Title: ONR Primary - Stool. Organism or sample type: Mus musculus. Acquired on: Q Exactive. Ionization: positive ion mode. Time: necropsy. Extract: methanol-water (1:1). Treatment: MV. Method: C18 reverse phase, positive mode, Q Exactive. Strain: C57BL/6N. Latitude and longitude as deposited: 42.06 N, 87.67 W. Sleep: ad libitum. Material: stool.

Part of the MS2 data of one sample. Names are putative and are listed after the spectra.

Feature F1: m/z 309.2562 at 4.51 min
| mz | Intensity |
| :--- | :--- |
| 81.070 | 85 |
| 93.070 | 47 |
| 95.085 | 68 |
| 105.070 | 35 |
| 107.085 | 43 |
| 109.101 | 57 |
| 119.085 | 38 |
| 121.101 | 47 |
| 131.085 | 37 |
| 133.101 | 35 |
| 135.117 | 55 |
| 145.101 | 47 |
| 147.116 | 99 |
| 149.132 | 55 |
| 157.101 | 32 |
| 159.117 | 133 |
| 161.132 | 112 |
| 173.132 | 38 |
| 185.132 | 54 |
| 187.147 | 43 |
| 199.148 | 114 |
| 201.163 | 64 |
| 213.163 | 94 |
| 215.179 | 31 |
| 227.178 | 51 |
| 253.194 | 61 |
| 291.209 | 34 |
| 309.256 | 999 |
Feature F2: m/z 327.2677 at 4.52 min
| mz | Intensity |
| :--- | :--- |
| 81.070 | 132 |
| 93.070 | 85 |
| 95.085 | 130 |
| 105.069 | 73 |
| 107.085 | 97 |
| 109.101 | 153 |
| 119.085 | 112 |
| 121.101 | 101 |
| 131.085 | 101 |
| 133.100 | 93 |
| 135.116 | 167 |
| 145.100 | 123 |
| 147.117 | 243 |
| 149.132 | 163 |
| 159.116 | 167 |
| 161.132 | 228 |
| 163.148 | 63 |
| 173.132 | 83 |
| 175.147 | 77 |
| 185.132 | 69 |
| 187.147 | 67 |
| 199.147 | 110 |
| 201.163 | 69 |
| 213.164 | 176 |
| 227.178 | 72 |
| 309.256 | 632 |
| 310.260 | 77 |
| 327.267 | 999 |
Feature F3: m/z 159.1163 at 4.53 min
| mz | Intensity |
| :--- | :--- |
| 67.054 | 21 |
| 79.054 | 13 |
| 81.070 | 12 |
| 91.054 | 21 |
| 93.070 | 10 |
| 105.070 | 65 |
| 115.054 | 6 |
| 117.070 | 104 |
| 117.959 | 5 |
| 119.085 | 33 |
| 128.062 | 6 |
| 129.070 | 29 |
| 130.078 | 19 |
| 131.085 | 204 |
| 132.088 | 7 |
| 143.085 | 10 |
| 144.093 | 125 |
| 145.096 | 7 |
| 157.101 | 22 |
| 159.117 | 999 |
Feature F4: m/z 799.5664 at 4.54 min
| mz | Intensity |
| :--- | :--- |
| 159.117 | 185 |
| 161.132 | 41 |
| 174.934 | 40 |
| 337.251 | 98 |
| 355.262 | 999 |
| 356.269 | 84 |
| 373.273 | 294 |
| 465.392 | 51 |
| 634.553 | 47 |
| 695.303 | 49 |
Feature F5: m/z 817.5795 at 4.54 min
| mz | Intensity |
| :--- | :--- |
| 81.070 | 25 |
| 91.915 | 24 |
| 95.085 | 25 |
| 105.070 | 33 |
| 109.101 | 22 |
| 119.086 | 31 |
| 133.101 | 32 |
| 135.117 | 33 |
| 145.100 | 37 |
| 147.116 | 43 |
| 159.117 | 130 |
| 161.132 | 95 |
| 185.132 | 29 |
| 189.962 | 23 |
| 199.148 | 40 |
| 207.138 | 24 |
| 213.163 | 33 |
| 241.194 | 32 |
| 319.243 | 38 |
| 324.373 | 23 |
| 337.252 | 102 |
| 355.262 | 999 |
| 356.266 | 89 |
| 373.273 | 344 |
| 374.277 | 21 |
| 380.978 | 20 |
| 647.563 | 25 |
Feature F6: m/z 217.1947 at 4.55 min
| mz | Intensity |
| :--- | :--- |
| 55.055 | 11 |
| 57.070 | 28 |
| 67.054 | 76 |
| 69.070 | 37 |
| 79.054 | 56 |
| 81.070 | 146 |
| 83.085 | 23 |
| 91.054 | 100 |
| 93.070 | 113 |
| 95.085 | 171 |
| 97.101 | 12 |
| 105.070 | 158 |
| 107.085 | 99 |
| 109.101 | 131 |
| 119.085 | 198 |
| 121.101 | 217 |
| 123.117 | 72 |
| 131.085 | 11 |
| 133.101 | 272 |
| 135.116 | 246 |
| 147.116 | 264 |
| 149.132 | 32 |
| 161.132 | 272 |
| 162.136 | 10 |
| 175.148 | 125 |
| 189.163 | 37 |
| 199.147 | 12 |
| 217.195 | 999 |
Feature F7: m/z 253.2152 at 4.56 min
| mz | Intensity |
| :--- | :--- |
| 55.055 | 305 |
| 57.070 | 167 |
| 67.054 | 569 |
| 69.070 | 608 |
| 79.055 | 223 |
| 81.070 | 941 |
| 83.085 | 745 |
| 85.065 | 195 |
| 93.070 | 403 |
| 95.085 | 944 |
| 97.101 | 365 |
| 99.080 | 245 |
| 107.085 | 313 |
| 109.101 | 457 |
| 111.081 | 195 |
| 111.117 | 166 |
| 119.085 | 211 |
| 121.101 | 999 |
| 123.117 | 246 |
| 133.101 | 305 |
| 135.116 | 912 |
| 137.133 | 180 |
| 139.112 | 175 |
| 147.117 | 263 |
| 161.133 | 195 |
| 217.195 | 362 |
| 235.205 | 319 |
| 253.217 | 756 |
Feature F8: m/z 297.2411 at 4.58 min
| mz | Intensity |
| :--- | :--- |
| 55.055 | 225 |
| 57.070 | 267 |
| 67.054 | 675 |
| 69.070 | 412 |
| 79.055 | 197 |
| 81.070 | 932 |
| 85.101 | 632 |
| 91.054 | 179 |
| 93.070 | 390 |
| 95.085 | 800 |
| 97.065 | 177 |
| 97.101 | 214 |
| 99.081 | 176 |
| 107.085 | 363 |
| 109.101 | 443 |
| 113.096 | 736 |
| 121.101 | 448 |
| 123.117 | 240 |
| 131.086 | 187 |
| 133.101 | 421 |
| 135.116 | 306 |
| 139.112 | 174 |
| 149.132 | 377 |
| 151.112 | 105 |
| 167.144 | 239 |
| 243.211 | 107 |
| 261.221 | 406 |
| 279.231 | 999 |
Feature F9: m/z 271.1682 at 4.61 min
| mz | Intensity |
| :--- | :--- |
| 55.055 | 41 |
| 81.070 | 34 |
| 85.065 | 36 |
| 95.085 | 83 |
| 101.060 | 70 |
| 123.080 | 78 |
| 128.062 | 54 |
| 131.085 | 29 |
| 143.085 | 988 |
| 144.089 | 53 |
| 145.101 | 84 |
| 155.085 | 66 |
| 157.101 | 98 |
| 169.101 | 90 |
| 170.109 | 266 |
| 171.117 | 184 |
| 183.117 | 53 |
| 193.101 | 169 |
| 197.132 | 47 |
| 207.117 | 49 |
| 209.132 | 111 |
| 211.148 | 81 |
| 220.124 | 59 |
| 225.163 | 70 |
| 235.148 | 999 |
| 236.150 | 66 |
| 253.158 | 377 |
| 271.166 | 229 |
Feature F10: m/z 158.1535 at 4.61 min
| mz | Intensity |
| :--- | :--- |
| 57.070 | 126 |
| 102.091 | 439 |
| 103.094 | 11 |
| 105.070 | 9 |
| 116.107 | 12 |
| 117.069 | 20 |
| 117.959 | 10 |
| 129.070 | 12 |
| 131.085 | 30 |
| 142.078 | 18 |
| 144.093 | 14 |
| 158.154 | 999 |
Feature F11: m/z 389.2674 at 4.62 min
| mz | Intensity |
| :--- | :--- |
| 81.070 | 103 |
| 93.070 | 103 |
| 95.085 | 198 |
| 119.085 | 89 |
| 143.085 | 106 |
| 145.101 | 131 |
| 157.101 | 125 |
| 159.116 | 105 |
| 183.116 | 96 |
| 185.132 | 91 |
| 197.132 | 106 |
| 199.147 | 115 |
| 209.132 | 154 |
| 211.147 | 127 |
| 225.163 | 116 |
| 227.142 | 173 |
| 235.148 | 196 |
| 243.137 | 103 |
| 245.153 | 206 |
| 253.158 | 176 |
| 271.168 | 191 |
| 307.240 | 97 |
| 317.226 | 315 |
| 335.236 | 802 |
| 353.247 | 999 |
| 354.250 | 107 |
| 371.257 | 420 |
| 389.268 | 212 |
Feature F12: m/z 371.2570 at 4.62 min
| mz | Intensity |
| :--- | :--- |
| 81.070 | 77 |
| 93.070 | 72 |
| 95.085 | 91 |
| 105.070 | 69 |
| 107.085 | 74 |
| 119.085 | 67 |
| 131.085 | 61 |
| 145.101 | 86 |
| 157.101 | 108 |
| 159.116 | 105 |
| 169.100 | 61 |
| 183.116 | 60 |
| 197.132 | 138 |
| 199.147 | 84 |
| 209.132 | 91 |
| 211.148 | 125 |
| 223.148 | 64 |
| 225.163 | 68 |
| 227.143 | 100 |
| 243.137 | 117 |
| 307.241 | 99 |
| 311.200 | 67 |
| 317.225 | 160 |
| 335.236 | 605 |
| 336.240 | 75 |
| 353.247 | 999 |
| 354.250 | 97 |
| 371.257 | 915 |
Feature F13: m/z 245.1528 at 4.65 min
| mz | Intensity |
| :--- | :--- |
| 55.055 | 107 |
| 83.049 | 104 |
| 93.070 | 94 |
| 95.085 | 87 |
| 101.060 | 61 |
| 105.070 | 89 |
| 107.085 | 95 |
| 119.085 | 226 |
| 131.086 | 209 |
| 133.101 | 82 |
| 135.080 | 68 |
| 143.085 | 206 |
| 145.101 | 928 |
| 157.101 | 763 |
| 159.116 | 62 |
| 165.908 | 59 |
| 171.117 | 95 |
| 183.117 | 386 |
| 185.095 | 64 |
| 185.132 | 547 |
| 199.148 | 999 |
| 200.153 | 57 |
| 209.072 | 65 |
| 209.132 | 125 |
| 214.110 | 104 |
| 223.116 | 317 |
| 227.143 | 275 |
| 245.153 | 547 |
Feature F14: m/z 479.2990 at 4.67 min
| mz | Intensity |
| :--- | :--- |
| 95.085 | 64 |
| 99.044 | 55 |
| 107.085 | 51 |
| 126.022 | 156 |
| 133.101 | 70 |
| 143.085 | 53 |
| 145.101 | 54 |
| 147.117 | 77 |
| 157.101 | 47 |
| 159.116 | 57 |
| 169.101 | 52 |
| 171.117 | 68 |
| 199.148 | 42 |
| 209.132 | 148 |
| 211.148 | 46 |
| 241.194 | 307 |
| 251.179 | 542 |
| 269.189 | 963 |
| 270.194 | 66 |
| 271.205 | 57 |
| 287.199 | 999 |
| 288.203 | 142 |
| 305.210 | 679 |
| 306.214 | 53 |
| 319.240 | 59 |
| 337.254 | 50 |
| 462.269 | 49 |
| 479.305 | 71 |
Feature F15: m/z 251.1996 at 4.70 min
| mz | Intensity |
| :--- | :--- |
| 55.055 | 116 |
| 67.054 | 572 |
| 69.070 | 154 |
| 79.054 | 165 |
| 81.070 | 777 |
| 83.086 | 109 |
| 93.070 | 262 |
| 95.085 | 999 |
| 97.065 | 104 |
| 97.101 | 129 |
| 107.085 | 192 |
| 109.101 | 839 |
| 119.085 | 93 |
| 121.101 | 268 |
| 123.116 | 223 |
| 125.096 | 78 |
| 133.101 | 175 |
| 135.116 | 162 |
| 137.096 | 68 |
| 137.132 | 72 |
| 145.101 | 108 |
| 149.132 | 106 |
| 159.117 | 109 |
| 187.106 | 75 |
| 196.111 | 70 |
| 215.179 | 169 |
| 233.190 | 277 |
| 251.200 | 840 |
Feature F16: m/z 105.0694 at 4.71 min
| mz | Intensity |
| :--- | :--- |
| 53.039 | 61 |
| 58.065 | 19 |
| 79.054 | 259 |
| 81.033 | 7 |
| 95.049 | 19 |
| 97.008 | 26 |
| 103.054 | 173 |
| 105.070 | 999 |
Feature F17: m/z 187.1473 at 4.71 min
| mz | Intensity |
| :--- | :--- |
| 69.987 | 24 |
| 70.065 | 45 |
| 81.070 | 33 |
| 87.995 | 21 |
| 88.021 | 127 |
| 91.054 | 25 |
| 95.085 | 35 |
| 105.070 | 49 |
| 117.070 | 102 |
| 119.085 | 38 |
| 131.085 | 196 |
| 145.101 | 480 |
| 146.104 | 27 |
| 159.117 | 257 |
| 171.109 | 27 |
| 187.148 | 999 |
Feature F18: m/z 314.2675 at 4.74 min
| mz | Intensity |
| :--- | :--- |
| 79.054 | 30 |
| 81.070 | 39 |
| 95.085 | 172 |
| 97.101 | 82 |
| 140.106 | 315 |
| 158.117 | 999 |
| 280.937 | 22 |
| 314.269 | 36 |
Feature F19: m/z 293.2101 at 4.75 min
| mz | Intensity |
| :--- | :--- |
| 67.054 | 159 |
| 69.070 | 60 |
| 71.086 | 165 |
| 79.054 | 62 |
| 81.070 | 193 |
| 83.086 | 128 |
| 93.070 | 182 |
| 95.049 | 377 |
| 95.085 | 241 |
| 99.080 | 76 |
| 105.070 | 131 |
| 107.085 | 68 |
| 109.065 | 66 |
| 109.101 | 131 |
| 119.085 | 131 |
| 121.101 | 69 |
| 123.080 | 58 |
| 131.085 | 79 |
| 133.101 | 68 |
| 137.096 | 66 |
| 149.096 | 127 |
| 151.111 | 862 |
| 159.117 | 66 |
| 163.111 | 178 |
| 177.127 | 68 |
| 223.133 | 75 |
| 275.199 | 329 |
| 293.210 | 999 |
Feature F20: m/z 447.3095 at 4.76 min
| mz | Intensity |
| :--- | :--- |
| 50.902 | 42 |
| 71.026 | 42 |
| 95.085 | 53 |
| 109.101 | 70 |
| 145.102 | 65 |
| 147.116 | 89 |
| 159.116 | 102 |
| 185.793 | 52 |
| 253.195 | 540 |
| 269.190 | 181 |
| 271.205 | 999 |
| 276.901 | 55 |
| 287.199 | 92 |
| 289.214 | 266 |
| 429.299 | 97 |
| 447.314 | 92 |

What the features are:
F1 (309.2562): The ion is C23H33+. This ion alone may not settle the call.
Peaks: 81.070: C6H9+ | 93.070: C7H9+ | 95.085: C7H11+ | 105.070: C8H9+ | 107.085: C8H11+ | 109.101: C8H13+ | 119.085: C9H11+ (C14H22 lost) | 121.101: C9H13+ (C14H20 lost) | 131.085: C10H11+ (C13H22 lost) | 133.101: C10H13+ (C13H20 lost) | 135.117: C10H15+ (C13H18 lost) | 145.101: C11H13+ (C12H20 lost) | 147.116: C11H15+ (C12H18 lost) | 149.132: C11H17+ (C12H16 lost) | 157.101: C12H13+ (C11H20 lost) | 159.117: C12H15+ (C11H18 lost) | 161.132: C12H17+ (C11H16 lost) | 173.132: C13H17+ (C10H16 lost) | 185.132: C14H17+ (C9H16 lost) | 187.147: C14H19+ (C9H14 lost) | 199.148: C15H19+ (C8H14 lost) | 201.163: C15H21+ (C8H12 lost) | 213.163: C16H21+ (C7H12 lost) | 215.179: C16H23+ (C7H10 lost) | 227.178: C17H23+ (C6H10 lost) | 253.194: C19H25+ (C4H8 lost) | 309.256: C23H33+ precursor
F2 (327.2677): The ion is C23H35O+. Likely class: Steroids and steroid derivatives.
Candidates, with the chance of each: C#CC(C)C1CCC2C3CC=C4CC(O)CCC4(C)C3CCC12C as [M+H]+: 0.11 | C=C1C=CCC23CCC4C(CCC5CC(O)CCC54C)C2CCC13 as [M+H]+: 0.04 | CC12CCC(O)CC1=CCC1C2CCC2(C)C(CCCC=O)CCC12 as [M+H-H2O]+: 0.03 | not listed: 0.82
Peaks: 81.070: C6H9+ | 93.070: C7H9+ | 95.085: C7H11+ | 105.069: C8H9+ | 107.085: C8H11+ | 109.101: C8H13+ | 119.085: C9H11+ | 121.101: C9H13+ | 131.085: C10H11+ (C13H24O lost) | 133.100: C10H13+ (C13H22O lost) | 135.116: C10H15+ (C13H20O lost) | 145.100: C11H13+ (C12H22O lost) | 147.117: C11H15+ (C12H20O lost) | 149.132: C11H17+ (C12H18O lost) | 159.116: C12H15+ (C11H20O lost) | 161.132: C12H17+ (C11H18O lost) | 163.148: C12H19+ (C11H16O lost) | 173.132: C13H17+ (C10H18O lost) | 175.147: C13H19+ (C10H16O lost) | 185.132: C14H17+ (C9H18O lost) | 187.147: C14H19+ (C9H16O lost) | 199.147: C15H19+ (C8H16O lost) | 201.163: C15H21+ (C8H14O lost) | 213.164: C16H21+ (C7H14O lost) | 227.178: C17H23+ (C6H12O lost) | 309.256: C23H33+ (H2O lost) | 327.267: C23H35O+ precursor
F3 (159.1163): The ion is C12H15+.
Peaks: 67.054: C5H7+ (C7H8 lost) | 79.054: C6H7+ (C6H8 lost) | 81.070: C6H9+ (C6H6 lost) | 91.054: C7H7+ (C5H8 lost) | 93.070: C7H9+ (C5H6 lost) | 105.070: C8H9+ (C4H6 lost) | 117.070: C9H9+ (C3H6 lost) | 119.085: C9H11+ (C3H4 lost) | 129.070: C10H9+ (C2H6 lost) | 131.085: C10H11+ (C2H4 lost) | 143.085: C11H11+ (CH4 lost) | 144.093: C11H12+• | 159.117: C12H15+ precursor
F4 (799.5664): Unassigned.
F5 (817.5795): The ion is C48H81O10+.
Candidates for C24H40O5 [2M+H]+, with the chance of each: Muricholic acid, CC(CCC(=O)O)C1CCC2C3C(O)C(O)C4CC(O)CCC4(C)C3CCC12C: 0.30 | not listed: 0.70
Peaks: 147.116: C11H15+ | 159.117: C12H15+ | 161.132: C12H17+ | 337.252: C24H33O+ | 355.262: C24H35O2+ | 373.273: C24H37O3+
F6 (217.1947): The ion is C16H25+.
Peaks: 57.070: C4H9+ (C12H16 lost) | 67.054: C5H7+ (C11H18 lost) | 69.070: C5H9+ (C11H16 lost) | 79.054: C6H7+ (C10H18 lost) | 81.070: C6H9+ (C10H16 lost) | 83.085: C6H11+ (C10H14 lost) | 91.054: C7H7+ (C9H18 lost) | 93.070: C7H9+ (C9H16 lost) | 95.085: C7H11+ (C9H14 lost) | 97.101: C7H13+ (C9H12 lost) | 105.070: C8H9+ (C8H16 lost) | 107.085: C8H11+ (C8H14 lost) | 109.101: C8H13+ (C8H12 lost) | 119.085: C9H11+ (C7H14 lost) | 121.101: C9H13+ (C7H12 lost) | 123.117: C9H15+ (C7H10 lost) | 131.085: C10H11+ (C6H14 lost) | 133.101: C10H13+ (C6H12 lost) | 135.116: C10H15+ (C6H10 lost) | 147.116: C11H15+ (C5H10 lost) | 149.132: C11H17+ (C5H8 lost) | 161.132: C12H17+ (C4H8 lost) | 175.148: C13H19+ (C3H6 lost) | 189.163: C14H21+ (C2H4 lost) | 217.195: C16H25+ precursor
F7 (253.2152): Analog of FA 18:2;O; mass difference -44.0262, -C2H4O. That gives C16H28O2 ([M+H]+). The scaffold is a hypothesis.
Peaks: 55.055: C4H7+ (C12H22O2 lost) | 57.070: C4H9+ (C12H20O2 lost) | 67.054: C5H7+ (C11H22O2 lost) | 69.070: C5H9+ (C11H20O2 lost) | 79.055: C6H7+ (C10H22O2 lost) | 81.070: C6H9+ (C10H20O2 lost) | 83.085: C6H11+ (C10H18O2 lost) | 85.065: C5H9O+ (C11H20O lost) | 93.070: C7H9+ (C9H20O2 lost) | 95.085: C7H11+ (C9H18O2 lost) | 97.101: C7H13+ (C9H16O2 lost) | 99.080: C6H11O+ (C10H18O lost) | 107.085: C8H11+ (C8H18O2 lost) | 109.101: C8H13+ (C8H16O2 lost) | 111.081: C7H11O+ (C9H18O lost) | 111.117: C8H15+ (C8H14O2 lost) | 119.085: C9H11+ (C7H18O2 lost) | 121.101: C9H13+ (C7H16O2 lost) | 123.117: C9H15+ (C7H14O2 lost) | 133.101: C10H13+ (C6H16O2 lost) | 135.116: C10H15+ (C6H14O2 lost) | 137.133: C10H17+ (C6H12O2 lost) | 139.112: C9H15O+ (C7H14O lost) | 217.195: C16H25+ (2 H2O lost) | 235.205: C16H27O+ (H2O lost) | 253.217: C16H29O2+ precursor
F8 (297.2411): The ion is C18H33O3+.
Peaks: 55.055: C4H7+ | 57.070: C4H9+ | 67.054: C5H7+ | 69.070: C5H9+ | 79.055: C6H7+ | 81.070: C6H9+ | 85.101: C6H13+ | 91.054: C7H7+ | 93.070: C7H9+ | 95.085: C7H11+ | 97.065: C6H9O+ | 97.101: C7H13+ | 99.081: C6H11O+ (C12H22O2 lost) | 107.085: C8H11+ (C10H22O3 lost) | 109.101: C8H13+ (C10H20O3 lost) | 113.096: C7H13O+ (C11H20O2 lost) | 121.101: C9H13+ (C9H20O3 lost) | 123.117: C9H15+ (C9H18O3 lost) | 131.086: C10H11+ (C8H22O3 lost) | 133.101: C10H13+ (C8H20O3 lost) | 135.116: C10H15+ (C8H18O3 lost) | 139.112: C9H15O+ (C9H18O2 lost) | 149.132: C11H17+ (C7H16O3 lost) | 151.112: C10H15O+ (C8H18O2 lost) | 167.144: C11H19O+ (C7H14O2 lost) | 243.211: C18H27+ (3 H2O lost) | 261.221: C18H29O+ (2 H2O lost) | 279.231: C18H31O2+ (H2O lost)
F9 (271.1682): The ion is C18H23O2+.
Peaks: 55.055: C4H7+ | 95.085: C7H11+ (C11H12O2 lost) | 101.060: C5H9O2+ (C13H14 lost) | 123.080: C8H11O+ (C10H12O lost) | 143.085: C11H11+ (C7H12O2 lost) | 145.101: C11H13+ (C7H10O2 lost) | 155.085: C12H11+ (C6H12O2 lost) | 157.101: C12H13+ (C6H10O2 lost) | 169.101: C13H13+ (C5H10O2 lost) | 170.109: C13H14+• | 171.117: C13H15+ (C5H8O2 lost) | 183.117: C14H15+ (C4H8O2 lost) | 193.101: C15H13+ (C3H10O2 lost) | 197.132: C15H17+ (C3H6O2 lost) | 207.117: C16H15+ (C2H8O2 lost) | 209.132: C16H17+ (C2H6O2 lost) | 211.148: C16H19+ (C2H4O2 lost) | 225.163: C17H21+ (CH2O2 lost) | 235.148: C18H19+ (2 H2O lost) | 253.158: C18H21O+ (H2O lost) | 271.166: C18H23O2+ precursor
F10 (158.1535): C9H20NO+; most likely C9H19NO as [M+H]+. No structure assigned.
Peaks: 57.070: C4H9+ (C5H11NO lost) | 102.091: C5H12NO+ (C4H8 lost) | 158.154: C9H20NO+ precursor
F11 (389.2674): The ion is C24H37O4+.
Peaks: 81.070: C6H9+ | 93.070: C7H9+ | 95.085: C7H11+ | 119.085: C9H11+ | 143.085: C11H11+ | 145.101: C11H13+ | 157.101: C12H13+ | 159.116: C12H15+ | 183.116: C14H15+ | 185.132: C14H17+ | 197.132: C15H17+ (C9H20O4 lost) | 199.147: C15H19+ (C9H18O4 lost) | 209.132: C16H17+ (C8H20O4 lost) | 211.147: C16H19+ (C8H18O4 lost) | 225.163: C17H21+ (C7H16O4 lost) | 227.142: C16H19O+ (C8H18O3 lost) | 243.137: C16H19O2+ (C8H18O2 lost) | 245.153: C16H21O2+ (C8H16O2 lost) | 271.168: C18H23O2+ (C6H14O2 lost) | 307.240: C23H31+ (CH6O4 lost) | 317.226: C24H29+ (H8O4 lost) | 335.236: C24H31O+ (3 H2O lost) | 353.247: C24H33O2+ (2 H2O lost) | 371.257: C24H35O3+ (H2O lost) | 389.268: C24H37O4+ precursor
F12 (371.2570): The ion is C24H35O3+. Likely class: Steroids and steroid derivatives.
Peaks: 81.070: C6H9+ | 93.070: C7H9+ | 95.085: C7H11+ | 105.070: C8H9+ | 107.085: C8H11+ | 119.085: C9H11+ | 131.085: C10H11+ | 145.101: C11H13+ | 157.101: C12H13+ | 159.116: C12H15+ | 169.100: C13H13+ | 183.116: C14H15+ (C10H20O3 lost) | 197.132: C15H17+ (C9H18O3 lost) | 199.147: C15H19+ (C9H16O3 lost) | 209.132: C16H17+ (C8H18O3 lost) | 211.148: C16H19+ (C8H16O3 lost) | 223.148: C17H19+ (C7H16O3 lost) | 225.163: C17H21+ (C7H14O3 lost) | 227.143: C16H19O+ (C8H16O2 lost) | 243.137: C16H19O2+ (C8H16O lost) | 307.241: C23H31+ (CH2O2 + H2O lost) | 311.200: C21H27O2+ (C3H8O lost) | 317.225: C24H29+ (3 H2O lost) | 335.236: C24H31O+ (2 H2O lost) | 353.247: C24H33O2+ (H2O lost) | 371.257: C24H35O3+ precursor
F13 (245.1528): The ion is C16H21O2+.
Peaks: 55.055: C4H7+ (C12H14O2 lost) | 83.049: C5H7O+ (C11H14O lost) | 93.070: C7H9+ (C9H12O2 lost) | 95.085: C7H11+ (C9H10O2 lost) | 101.060: C5H9O2+ (C11H12 lost) | 105.070: C8H9+ (C8H12O2 lost) | 107.085: C8H11+ (C8H10O2 lost) | 119.085: C9H11+ (C7H10O2 lost) | 131.086: C10H11+ (C6H10O2 lost) | 133.101: C10H13+ (C6H8O2 lost) | 135.080: C9H11O+ (C7H10O lost) | 143.085: C11H11+ (C5H10O2 lost) | 145.101: C11H13+ (C5H8O2 lost) | 157.101: C12H13+ (C4H8O2 lost) | 159.116: C12H15+ (C4H6O2 lost) | 171.117: C13H15+ (C3H6O2 lost) | 183.117: C14H15+ (C2H6O2 lost) | 185.095: C13H13O+ (C3H8O lost) | 185.132: C14H17+ (C2H4O2 lost) | 199.148: C15H19+ (CH2O2 lost) | 209.132: C16H17+ (2 H2O lost) | 227.143: C16H19O+ (H2O lost) | 245.153: C16H21O2+ precursor
F14 (479.2990): C27H43O7+; most likely C27H42O7 as [M+H]+. No structure assigned.
Peaks: 95.085: C7H11+ | 99.044: C5H7O2+ | 107.085: C8H11+ | 133.101: C10H13+ | 143.085: C11H11+ | 145.101: C11H13+ | 147.117: C11H15+ | 157.101: C12H13+ | 159.116: C12H15+ | 169.101: C13H13+ | 171.117: C13H15+ | 199.148: C15H19+ | 209.132: C16H17+ | 211.148: C16H19+ | 241.194: C18H25+ | 251.179: C19H23+ | 269.189: C19H25O+ | 271.205: C19H27O+ | 287.199: C19H27O2+ (C8H16O5 lost) | 305.210: C19H29O3+ (C8H14O4 lost) | 319.240: C24H31+ (C3H12O7 lost)
F15 (251.1996): The ion is C16H27O2+.
Peaks: 55.055: C4H7+ (C12H20O2 lost) | 67.054: C5H7+ (C11H20O2 lost) | 69.070: C5H9+ (C11H18O2 lost) | 79.054: C6H7+ (C10H20O2 lost) | 81.070: C6H9+ (C10H18O2 lost) | 83.086: C6H11+ (C10H16O2 lost) | 93.070: C7H9+ (C9H18O2 lost) | 95.085: C7H11+ (C9H16O2 lost) | 97.065: C6H9O+ (C10H18O lost) | 97.101: C7H13+ (C9H14O2 lost) | 107.085: C8H11+ (C8H16O2 lost) | 109.101: C8H13+ (C8H14O2 lost) | 119.085: C9H11+ (C7H16O2 lost) | 121.101: C9H13+ (C7H14O2 lost) | 123.116: C9H15+ (C7H12O2 lost) | 125.096: C8H13O+ (C8H14O lost) | 133.101: C10H13+ (C6H14O2 lost) | 135.116: C10H15+ (C6H12O2 lost) | 137.096: C9H13O+ (C7H14O lost) | 137.132: C10H17+ (C6H10O2 lost) | 149.132: C11H17+ (C5H10O2 lost) | 215.179: C16H23+ (2 H2O lost) | 233.190: C16H25O+ (H2O lost) | 251.200: C16H27O2+ precursor
F16 (105.0694): The ion is C8H9+.
Peaks: 53.039: C4H5+ (C4H4 lost) | 79.054: C6H7+ (C2H2 lost) | 105.070: C8H9+ precursor
F17 (187.1473): The ion is C14H19+.
Peaks: 81.070: C6H9+ (C8H10 lost) | 91.054: C7H7+ (C7H12 lost) | 95.085: C7H11+ (C7H8 lost) | 105.070: C8H9+ (C6H10 lost) | 117.070: C9H9+ (C5H10 lost) | 119.085: C9H11+ (C5H8 lost) | 131.085: C10H11+ (C4H8 lost) | 145.101: C11H13+ (C3H6 lost) | 159.117: C12H15+ (C2H4 lost) | 187.148: C14H19+ precursor
F18 (314.2675): The ion is C18H36NO3+.
Peaks: 95.085: C7H11+ | 97.101: C7H13+ | 140.106: C8H14NO+ (C10H22O2 lost) | 158.117: C8H16NO2+ (C10H20O lost) | 314.269: C18H36NO3+ precursor
F19 (293.2101): The ion is C18H29O3+.
Peaks: 67.054: C5H7+ | 69.070: C5H9+ | 71.086: C5H11+ | 79.054: C6H7+ | 81.070: C6H9+ | 83.086: C6H11+ | 93.070: C7H9+ | 95.049: C6H7O+ (C12H22O2 lost) | 95.085: C7H11+ (C11H18O3 lost) | 99.080: C6H11O+ (C12H18O2 lost) | 105.070: C8H9+ (C10H20O3 lost) | 107.085: C8H11+ (C10H18O3 lost) | 109.065: C7H9O+ (C11H20O2 lost) | 109.101: C8H13+ (C10H16O3 lost) | 119.085: C9H11+ (C9H18O3 lost) | 121.101: C9H13+ (C9H16O3 lost) | 123.080: C8H11O+ (C10H18O2 lost) | 131.085: C10H11+ (C8H18O3 lost) | 133.101: C10H13+ (C8H16O3 lost) | 137.096: C9H13O+ (C9H16O2 lost) | 149.096: C10H13O+ (C8H16O2 lost) | 151.111: C10H15O+ (C8H14O2 lost) | 159.117: C12H15+ (C6H14O3 lost) | 163.111: C11H15O+ (C7H14O2 lost) | 177.127: C12H17O+ (C6H12O2 lost) | 223.133: C13H19O3+ (C5H10 lost) | 275.199: C18H27O2+ (H2O lost) | 293.210: C18H29O3+ precursor
F20 (447.3095): The ion is C27H43O5+.
Peaks: 95.085: C7H11+ | 109.101: C8H13+ | 145.102: C11H13+ | 147.116: C11H15+ | 159.116: C12H15+ | 253.195: C19H25+ (C8H18O5 lost) | 269.190: C19H25O+ (C8H18O4 lost) | 271.205: C19H27O+ (C8H16O4 lost) | 287.199: C19H27O2+ (C8H16O3 lost) | 429.299: C27H41O4+ (H2O lost) | 447.314: C27H43O5+ precursor
